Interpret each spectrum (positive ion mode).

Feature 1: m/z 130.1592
- 57.0701, 6 = C4H9+ loss of C4H11N
- 74.0236, 5
- 74.0964, 8 = C4H12N+ loss of C4H8
- 84.0443, 3
- 84.0807, 3
- 86.0964, 2
- 88.1120, 55 = C5H14N+ loss of C3H6
- 130.1590, 100 = C8H20N+ precursor
What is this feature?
The ion is C8H20N+. It comes off at 3.1 min.

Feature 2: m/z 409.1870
- 70.0651, 3
- 72.0807, 2
- 84.0808, 3
- 86.0962, 3
- 118.0650, 16 = C8H8N+
- 120.0808, 3
- 132.0807, 5 = C9H10N+
- 144.0806, 12 = C10H10N+
- 146.0600, 60 = C9H8NO+
- 159.0917, 7 = C10H11N2+
- 170.0598, 4 = C11H8NO+
- 188.0704, 100 = C11H10NO2+
- 205.0970, 47 = C11H13N2O2+
Annotation?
The ion is C22H25N4O4+. It comes off at 3.1 min.
Candidates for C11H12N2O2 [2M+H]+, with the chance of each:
Tryptophan, NC(Cc1c[nH]c2ccccc12)C(=O)O, p=0.30
other, p=0.70

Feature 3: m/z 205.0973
- 74.0235, 2 = C2H4NO2+
- 115.0541, 2 = C9H7+ loss of C2H6N2O2
- 117.0698, 2 = C9H9+ loss of C2H4N2O2
- 118.0650, 38 = C8H8N+ loss of C3H5NO2
- 130.0649, 3 = C9H8N+ indolylmethyl (quinolinium)
- 132.0807, 11 = C9H10N+ loss of C2H3NO2
- 142.0650, 4 = C10H8N+ loss of CH5NO2
- 143.0730, 5
- 144.0806, 19 = C10H10N+ loss of CH3NO2
- 146.0599, 88 = C9H8NO+ loss of C2H5NO
- 159.0914, 10 = C10H11N2+ tryptophan immonium
- 170.0598, 7 = C11H8NO+ loss of H2O + NH3
- 188.0704, 100 = C11H10NO2+ loss of NH3
Best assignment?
[M+H]+ of Tryptophan (C11H12N2O2); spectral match. NC(Cc1c[nH]c2ccccc12)C(=O)O. It comes off at 3.1 min.

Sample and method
Source: Mus musculus
Instrument: Q Exactive
Dataset: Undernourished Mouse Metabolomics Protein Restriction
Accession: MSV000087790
